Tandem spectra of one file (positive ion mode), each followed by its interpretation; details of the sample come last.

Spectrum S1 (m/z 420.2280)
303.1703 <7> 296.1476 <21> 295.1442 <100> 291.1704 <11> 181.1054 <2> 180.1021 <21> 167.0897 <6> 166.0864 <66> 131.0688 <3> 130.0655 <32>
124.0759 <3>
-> Tentative composition C25H30N3O3+. Eluted at 4.2 min.
Peak formulas, by exact mass: 130.0655 = C9H8N+ | 166.0864 = C9H12NO2+ | 180.1021 = C10H14NO2+ | 291.1704 = C16H23N2O3+ | 295.1442 = C18H19N2O2+ | 303.1703 = C17H23N2O3+

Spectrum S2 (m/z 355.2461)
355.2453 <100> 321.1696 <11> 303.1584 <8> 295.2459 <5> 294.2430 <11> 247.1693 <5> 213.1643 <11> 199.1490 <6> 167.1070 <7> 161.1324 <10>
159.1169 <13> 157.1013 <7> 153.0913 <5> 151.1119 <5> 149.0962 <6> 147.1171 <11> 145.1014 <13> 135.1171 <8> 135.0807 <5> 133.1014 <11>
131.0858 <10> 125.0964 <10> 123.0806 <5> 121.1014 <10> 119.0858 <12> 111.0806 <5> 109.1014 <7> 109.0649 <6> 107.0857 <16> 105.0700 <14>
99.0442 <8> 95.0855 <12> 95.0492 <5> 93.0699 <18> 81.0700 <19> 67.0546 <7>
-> Ion C18H36NaO5+, likely [M+Na]+ of C18H36O5; structure open. Class: Fatty Acyls. Another ion of the same compound would help confirm this. Eluted at 3.8 min.
Peak formulas, by exact mass: 67.0546 = C5H7+ | 81.0700 = C6H9+ | 93.0699 = C7H9+ | 95.0492 = C6H7O+ | 95.0855 = C7H11+ | 99.0442 = C5H7O2+ | 105.0700 = C8H9+ | 107.0857 = C8H11+ | 109.0649 = C7H9O+ | 109.1014 = C8H13+ | 111.0806 = C7H11O+ | 119.0858 = C9H11+ | 121.1014 = C9H13+ | 123.0806 = C8H11O+ | 125.0964 = C8H13O+ | 131.0858 = C10H11+ | 133.1014 = C10H13+ | 135.0807 = C9H11O+ | 135.1171 = C10H15+ | 145.1014 = C11H13+ | 147.1171 = C11H15+ | 149.0962 = C10H13O+ | 151.1119 = C10H15O+ | 153.0913 = C9H13O2+ | 157.1013 = C12H13+ | 159.1169 = C12H15+ | 161.1324 = C12H17+ | 167.1070 = C10H15O2+ | 199.1490 = C15H19+ | 213.1643 = C16H21+ | 355.2453 = precursor

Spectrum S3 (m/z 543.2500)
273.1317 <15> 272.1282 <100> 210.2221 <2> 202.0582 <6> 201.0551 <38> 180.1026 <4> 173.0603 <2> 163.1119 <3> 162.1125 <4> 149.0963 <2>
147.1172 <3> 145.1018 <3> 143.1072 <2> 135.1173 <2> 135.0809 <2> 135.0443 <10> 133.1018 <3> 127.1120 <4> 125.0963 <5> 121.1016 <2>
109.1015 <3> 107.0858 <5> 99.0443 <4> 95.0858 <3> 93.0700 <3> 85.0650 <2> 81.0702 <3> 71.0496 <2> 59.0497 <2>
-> Ion formula C32H35N2O6+; adduct and structure open. Class: Benzodioxoles. Eluted at 4.3 min.
Peak formulas, by exact mass: 107.0858 = C8H11+ | 125.0963 = C8H13O+ | 135.0443 = C8H7O2+ | 162.1125 = C7H16NO3+ | 201.0551 = C12H9O3+ | 272.1282 = C16H18NO3+

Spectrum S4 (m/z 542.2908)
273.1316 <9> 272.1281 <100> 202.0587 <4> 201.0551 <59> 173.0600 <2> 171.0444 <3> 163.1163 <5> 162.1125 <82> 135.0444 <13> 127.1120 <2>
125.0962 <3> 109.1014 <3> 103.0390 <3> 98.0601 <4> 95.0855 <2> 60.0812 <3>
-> Unassigned. Eluted at 4.2 min.

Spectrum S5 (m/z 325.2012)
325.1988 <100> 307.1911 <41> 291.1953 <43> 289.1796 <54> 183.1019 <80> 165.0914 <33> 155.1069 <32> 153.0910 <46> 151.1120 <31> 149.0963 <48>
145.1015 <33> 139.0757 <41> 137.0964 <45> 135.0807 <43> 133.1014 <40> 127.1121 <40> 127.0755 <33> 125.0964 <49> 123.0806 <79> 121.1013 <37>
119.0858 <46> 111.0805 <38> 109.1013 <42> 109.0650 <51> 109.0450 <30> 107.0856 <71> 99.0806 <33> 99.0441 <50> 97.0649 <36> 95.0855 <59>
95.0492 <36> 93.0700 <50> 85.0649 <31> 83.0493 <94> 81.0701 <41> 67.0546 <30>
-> Unassigned. Eluted at 3.6 min.

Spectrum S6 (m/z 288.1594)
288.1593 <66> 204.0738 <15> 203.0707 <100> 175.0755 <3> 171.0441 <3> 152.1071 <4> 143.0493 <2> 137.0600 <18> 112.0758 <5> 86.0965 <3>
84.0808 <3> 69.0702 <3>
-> Ion formula C17H22NO3+; adduct and structure open. Class: Phenols. Eluted at 4.0 min.
Peak formulas, by exact mass: 112.0758 = C6H10NO+ | 137.0600 = C8H9O2+ | 203.0707 = C12H11O3+ loss of C5H11N | 288.1593 = precursor

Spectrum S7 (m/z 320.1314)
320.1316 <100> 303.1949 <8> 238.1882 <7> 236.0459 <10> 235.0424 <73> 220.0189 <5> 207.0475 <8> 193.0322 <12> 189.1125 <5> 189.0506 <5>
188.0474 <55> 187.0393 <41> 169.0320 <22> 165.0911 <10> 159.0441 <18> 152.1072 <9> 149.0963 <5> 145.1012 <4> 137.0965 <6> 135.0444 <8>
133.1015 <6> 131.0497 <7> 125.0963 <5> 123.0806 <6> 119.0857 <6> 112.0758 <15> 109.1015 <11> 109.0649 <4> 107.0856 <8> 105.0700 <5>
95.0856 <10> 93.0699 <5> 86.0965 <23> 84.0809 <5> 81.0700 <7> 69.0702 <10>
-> Ion C17H22NO3S+, likely [M+H]+ of C17H21NO3S; structure open. Eluted at 4.0 min.
Peak formulas, by exact mass: 69.0702 = C5H9+ | 81.0700 = C6H9+ | 84.0809 = C5H10N+ | 86.0965 = C5H12N+ | 93.0699 = C7H9+ | 95.0856 = C7H11+ | 105.0700 = C8H9+ | 107.0856 = C8H11+ | 109.0649 = C7H9O+ | 109.1015 = C8H13+ | 112.0758 = C6H10NO+ | 119.0857 = C9H11+ | 123.0806 = C8H11O+ | 125.0963 = C8H13O+ | 131.0497 = C9H7O+ | 133.1015 = C10H13+ | 135.0444 = C8H7O2+ | 137.0965 = C9H13O+ | 145.1012 = C11H13+ | 149.0963 = C10H13O+ | 152.1072 = C9H14NO+ | 159.0441 = C10H7O2+ | 165.0911 = C10H13O2+ | 169.0320 = C8H9O2S+ | 187.0393 = C11H7O3+ | 188.0474 = C11H8O3+• | 193.0322 = C10H9O2S+ | 207.0475 = C11H11O2S+ | 235.0424 = C12H11O3S+ loss of C5H11N | 320.1316 = precursor

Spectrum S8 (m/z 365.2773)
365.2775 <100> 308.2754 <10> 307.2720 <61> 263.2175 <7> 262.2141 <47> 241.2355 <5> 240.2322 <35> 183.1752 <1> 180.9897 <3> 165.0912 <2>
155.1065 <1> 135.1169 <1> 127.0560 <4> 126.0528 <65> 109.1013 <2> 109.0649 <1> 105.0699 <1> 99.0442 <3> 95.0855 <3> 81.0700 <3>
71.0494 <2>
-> Lauramidopropyl betaine, CCCCCCCCCCCC(=O)NCCC[N+](C)(C)CC(=O)[O-] or a close isomer (C19H38N2O3, [M+Na]+). Eluted at 4.2 min.
Peak formulas, by exact mass: 95.0855 = C7H11+ | 99.0442 = C5H7O2+ | 126.0528 = C4H9NNaO2+ | 240.2322 = C15H30NO+ | 262.2141 = C15H29NNaO+ | 307.2720 = C17H36N2NaO+ loss of C2H2O2 | 365.2775 = precursor
Structure candidates for C19H38N2O3 [M+Na]+, most likely first: Lauramidopropyl betaine, CCCCCCCCCCCC(=O)NCCC[N+](C)(C)CC(=O)[O-] 91% | not listed 9%

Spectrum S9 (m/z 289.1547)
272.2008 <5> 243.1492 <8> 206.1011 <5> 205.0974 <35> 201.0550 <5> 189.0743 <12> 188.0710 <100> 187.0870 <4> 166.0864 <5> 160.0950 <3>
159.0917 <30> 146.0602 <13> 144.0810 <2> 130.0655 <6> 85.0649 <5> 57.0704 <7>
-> Neutral formula C16H20N2O3 ([M+H]+); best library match Trp-C5:0, SMILES CCCCC(=O)NC(Cc1c[nH]c2ccccc12)C(=O)O. A positional isomer or stereoisomer could give the same spectrum. Eluted at 3.6 min.
Peak formulas, by exact mass: 57.0704 = C4H9+ (piece *CCCC) | 85.0649 = C5H9O+ (piece *C(=O)CCCC) | 130.0655 = C9H8N+ indolylmethyl (quinolinium) | 144.0810 = C10H10N+ | 146.0602 = C9H8NO+ | 159.0917 = C10H11N2+ tryptophan immonium | 187.0870 = C11H11N2O+ | 188.0710 = C11H10NO2+ (piece *C(Cc1c[nH]c2ccccc12)C(=O)O) | 205.0974 = C11H13N2O2+ (piece *NC(Cc1c[nH]c2ccccc12)C(=O)O) | 243.1492 = C15H19N2O+ loss of CH2O2

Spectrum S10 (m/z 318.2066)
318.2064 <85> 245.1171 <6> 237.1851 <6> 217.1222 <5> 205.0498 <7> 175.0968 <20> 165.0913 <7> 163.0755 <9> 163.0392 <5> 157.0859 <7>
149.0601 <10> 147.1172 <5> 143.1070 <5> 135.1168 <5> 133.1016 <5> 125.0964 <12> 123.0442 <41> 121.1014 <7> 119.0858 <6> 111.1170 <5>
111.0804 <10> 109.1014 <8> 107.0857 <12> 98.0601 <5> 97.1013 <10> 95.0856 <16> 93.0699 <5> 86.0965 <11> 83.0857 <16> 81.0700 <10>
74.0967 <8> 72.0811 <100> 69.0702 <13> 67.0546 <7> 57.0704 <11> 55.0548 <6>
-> Level 4: C19H28NO3+. Eluted at 4.4 min.
Peak formulas, by exact mass: 55.0548 = C4H7+ | 57.0704 = C4H9+ | 67.0546 = C5H7+ | 69.0702 = C5H9+ | 72.0811 = C4H10N+ | 74.0967 = C4H12N+ | 81.0700 = C6H9+ | 83.0857 = C6H11+ | 86.0965 = C5H12N+ | 93.0699 = C7H9+ | 95.0856 = C7H11+ | 97.1013 = C7H13+ | 98.0601 = C5H8NO+ | 107.0857 = C8H11+ | 109.1014 = C8H13+ | 111.0804 = C7H11O+ | 111.1170 = C8H15+ | 119.0858 = C9H11+ | 121.1014 = C9H13+ | 123.0442 = C7H7O2+ | 125.0964 = C8H13O+ | 133.1016 = C10H13+ | 135.1168 = C10H15+ | 143.1070 = C8H15O2+ | 147.1172 = C11H15+ | 149.0601 = C9H9O2+ | 157.0859 = C8H13O3+ | 163.0392 = C9H7O3+ | 163.0755 = C10H11O2+ | 165.0913 = C10H13O2+ | 217.1222 = C14H17O2+ | 237.1851 = C15H25O2+ loss of C4H3NO | 245.1171 = C15H17O3+ loss of C4H11N | 318.2064 = precursor

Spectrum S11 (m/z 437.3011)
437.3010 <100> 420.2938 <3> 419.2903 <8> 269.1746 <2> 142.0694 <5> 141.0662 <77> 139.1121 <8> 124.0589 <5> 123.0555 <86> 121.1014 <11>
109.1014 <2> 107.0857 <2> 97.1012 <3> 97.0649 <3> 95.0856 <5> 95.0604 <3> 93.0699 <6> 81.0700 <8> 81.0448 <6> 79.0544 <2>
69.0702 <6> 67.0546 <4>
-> Ion C24H41N2O5+, likely [M+H]+ of C24H40N2O5; structure open. Eluted at 4.0 min.
Peak formulas, by exact mass: 67.0546 = C5H7+ | 69.0702 = C5H9+ | 81.0448 = C4H5N2+ | 81.0700 = C6H9+ | 93.0699 = C7H9+ | 95.0856 = C7H11+ | 121.1014 = C9H13+ | 123.0555 = C6H7N2O+ | 139.1121 = C9H15O+ | 141.0662 = C6H9N2O2+ | 419.2903 = C24H39N2O4+ loss of H2O | 437.3010 = precursor

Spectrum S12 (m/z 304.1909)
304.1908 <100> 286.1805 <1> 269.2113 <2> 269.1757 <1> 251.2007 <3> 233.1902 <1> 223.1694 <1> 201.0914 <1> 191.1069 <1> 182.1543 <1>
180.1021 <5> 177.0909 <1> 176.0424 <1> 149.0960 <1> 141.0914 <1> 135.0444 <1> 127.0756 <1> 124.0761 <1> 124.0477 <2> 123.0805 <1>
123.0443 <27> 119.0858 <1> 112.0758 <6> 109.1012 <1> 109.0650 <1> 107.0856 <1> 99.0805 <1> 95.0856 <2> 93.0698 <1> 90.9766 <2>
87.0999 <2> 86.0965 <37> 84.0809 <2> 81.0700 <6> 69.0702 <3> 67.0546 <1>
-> Ion formula C18H26NO3+; adduct and structure open. Eluted at 4.1 min.
Peak formulas, by exact mass: 69.0702 = C5H9+ | 81.0700 = C6H9+ | 84.0809 = C5H10N+ | 86.0965 = C5H12N+ | 95.0856 = C7H11+ | 112.0758 = C6H10NO+ | 123.0443 = C7H7O2+ | 180.1021 = C10H14NO2+ | 304.1908 = precursor

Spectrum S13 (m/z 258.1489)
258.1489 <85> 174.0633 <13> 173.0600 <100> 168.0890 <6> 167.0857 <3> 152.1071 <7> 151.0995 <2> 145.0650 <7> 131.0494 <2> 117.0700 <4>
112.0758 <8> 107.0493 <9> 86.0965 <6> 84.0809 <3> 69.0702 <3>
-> Ion formula C16H20NO2+; adduct and structure open. Class: Piperidines. Eluted at 4.0 min.
Peak formulas, by exact mass: 86.0965 = C5H12N+ | 107.0493 = C7H7O+ | 112.0758 = C6H10NO+ | 145.0650 = C10H9O+ | 152.1071 = C9H14NO+ | 173.0600 = C11H9O2+ loss of C5H11N | 258.1489 = precursor

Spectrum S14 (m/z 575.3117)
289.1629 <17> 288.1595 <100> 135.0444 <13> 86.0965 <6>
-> Ion formula C34H43N2O6+; adduct and structure open. Eluted at 4.6 min.
Peak formulas, by exact mass: 86.0965 = C5H12N+ | 135.0444 = C8H7O2+ | 288.1595 = C17H22NO3+

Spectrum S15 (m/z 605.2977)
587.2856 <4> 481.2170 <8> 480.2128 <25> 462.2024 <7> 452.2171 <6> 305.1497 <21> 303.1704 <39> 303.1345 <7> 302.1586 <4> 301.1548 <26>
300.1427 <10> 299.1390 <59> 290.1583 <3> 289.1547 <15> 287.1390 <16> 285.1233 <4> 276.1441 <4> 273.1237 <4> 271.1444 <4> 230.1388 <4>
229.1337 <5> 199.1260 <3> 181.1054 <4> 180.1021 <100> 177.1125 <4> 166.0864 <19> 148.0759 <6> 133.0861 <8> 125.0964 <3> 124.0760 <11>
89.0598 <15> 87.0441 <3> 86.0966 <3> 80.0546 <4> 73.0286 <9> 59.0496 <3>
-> Ion C33H41N4O7+, likely [M+H]+ of C33H40N4O7; structure open. Class: Tetrapyrroles and derivatives. Eluted at 3.8 min.
Peak formulas, by exact mass: 73.0286 = C3H5O2+ | 124.0760 = C7H10NO+ | 148.0759 = C9H10NO+ | 166.0864 = C9H12NO2+ | 180.1021 = C10H14NO2+ | 229.1337 = C14H17N2O+ | 273.1237 = C15H17N2O3+ | 276.1441 = C12H22NO6+ | 285.1233 = C16H17N2O3+ | 287.1390 = C16H19N2O3+ | 289.1547 = C16H21N2O3+ | 299.1390 = C17H19N2O3+ | 301.1548 = C17H21N2O3+ | 303.1345 = C16H19N2O4+ | 303.1704 = C17H23N2O3+ | 305.1497 = C16H21N2O4+ | 452.2171 = C25H30N3O5+ | 462.2024 = C26H28N3O5+ | 480.2128 = C26H30N3O6+ | 587.2856 = C33H39N4O6+ loss of H2O

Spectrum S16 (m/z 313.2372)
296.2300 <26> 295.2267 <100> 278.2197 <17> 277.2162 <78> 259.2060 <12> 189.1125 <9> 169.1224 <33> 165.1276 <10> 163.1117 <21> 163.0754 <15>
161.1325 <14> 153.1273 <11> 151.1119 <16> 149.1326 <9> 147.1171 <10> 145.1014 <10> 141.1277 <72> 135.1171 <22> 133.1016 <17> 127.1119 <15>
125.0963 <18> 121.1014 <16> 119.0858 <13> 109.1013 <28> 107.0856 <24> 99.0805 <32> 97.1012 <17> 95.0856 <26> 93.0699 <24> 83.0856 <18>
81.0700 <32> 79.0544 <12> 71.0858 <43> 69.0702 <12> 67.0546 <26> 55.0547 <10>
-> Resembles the [M+H]+ spectrum of FA 18:2;O (m/z 297.2424); the precursor differs by +O. So [M+H]+ of C18H32O4. Treat the relationship as a lead only. Eluted at 4.2 min.
Peak formulas, by exact mass: 55.0547 = C4H7+ | 67.0546 = C5H7+ | 69.0702 = C5H9+ | 71.0858 = C5H11+ | 79.0544 = C6H7+ | 81.0700 = C6H9+ | 83.0856 = C6H11+ | 93.0699 = C7H9+ | 95.0856 = C7H11+ | 97.1012 = C7H13+ | 99.0805 = C6H11O+ | 107.0856 = C8H11+ | 109.1013 = C8H13+ | 119.0858 = C9H11+ | 121.1014 = C9H13+ | 125.0963 = C8H13O+ | 127.1119 = C8H15O+ | 133.1016 = C10H13+ | 135.1171 = C10H15+ | 145.1014 = C11H13+ | 147.1171 = C11H15+ | 149.1326 = C11H17+ | 151.1119 = C10H15O+ | 153.1273 = C10H17O+ | 161.1325 = C12H17+ | 163.1117 = C11H15O+ | 165.1276 = C11H17O+ | 169.1224 = C10H17O2+ | 259.2060 = C18H27O+ loss of 3 H2O | 277.2162 = C18H29O2+ loss of 2 H2O | 295.2267 = C18H31O3+ loss of H2O

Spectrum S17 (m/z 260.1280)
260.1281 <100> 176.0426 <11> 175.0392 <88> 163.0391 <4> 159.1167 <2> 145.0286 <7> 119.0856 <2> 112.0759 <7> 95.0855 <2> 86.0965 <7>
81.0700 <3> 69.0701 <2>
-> [M+H]+ of C15H17NO3. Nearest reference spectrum Ilepcimide, O=C(C=Cc1ccc2c(c1)OCO2)N1CCCCC1; the fit is partial, so an isomer is as likely. Eluted at 4.2 min.
Peak formulas, by exact mass: 69.0701 = C5H9+ | 86.0965 = C5H12N+ | 112.0759 = C6H10NO+ | 145.0286 = C9H5O2+ | 163.0391 = C9H7O3+ loss of C6H11N | 175.0392 = C10H7O3+ loss of C5H11N | 260.1281 = precursor

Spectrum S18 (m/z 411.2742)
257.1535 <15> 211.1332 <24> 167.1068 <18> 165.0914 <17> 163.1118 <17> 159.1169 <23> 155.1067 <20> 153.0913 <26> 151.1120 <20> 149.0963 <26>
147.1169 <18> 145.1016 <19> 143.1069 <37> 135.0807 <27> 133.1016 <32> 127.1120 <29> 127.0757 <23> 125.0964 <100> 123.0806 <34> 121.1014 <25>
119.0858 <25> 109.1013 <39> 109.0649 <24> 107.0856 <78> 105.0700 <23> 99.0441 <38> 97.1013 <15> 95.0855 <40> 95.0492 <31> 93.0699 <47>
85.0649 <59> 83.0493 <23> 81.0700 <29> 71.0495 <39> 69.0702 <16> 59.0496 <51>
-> Level 4: C23H39O6+. Eluted at 3.7 min.
Peak formulas, by exact mass: 59.0496 = C3H7O+ | 69.0702 = C5H9+ | 71.0495 = C4H7O+ | 81.0700 = C6H9+ | 83.0493 = C5H7O+ | 85.0649 = C5H9O+ | 93.0699 = C7H9+ | 95.0492 = C6H7O+ | 95.0855 = C7H11+ | 97.1013 = C7H13+ | 99.0441 = C5H7O2+ | 105.0700 = C8H9+ | 107.0856 = C8H11+ | 109.0649 = C7H9O+ | 109.1013 = C8H13+ | 119.0858 = C9H11+ | 121.1014 = C9H13+ | 123.0806 = C8H11O+ | 125.0964 = C8H13O+ | 127.0757 = C7H11O2+ | 127.1120 = C8H15O+ | 133.1016 = C10H13+ | 135.0807 = C9H11O+ | 143.1069 = C8H15O2+ | 145.1016 = C11H13+ | 147.1169 = C11H15+ | 149.0963 = C10H13O+ | 151.1120 = C10H15O+ | 153.0913 = C9H13O2+ | 155.1067 = C9H15O2+ | 159.1169 = C12H15+ | 163.1118 = C11H15O+ | 165.0914 = C10H13O2+ | 167.1068 = C10H15O2+ | 211.1332 = C12H19O3+

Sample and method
Organism: Homo sapiens
Instrument: Q Exactive
Study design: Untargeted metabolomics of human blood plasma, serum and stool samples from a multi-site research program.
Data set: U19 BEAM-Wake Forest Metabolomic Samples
Tags: Serum, Plasma, Fecal
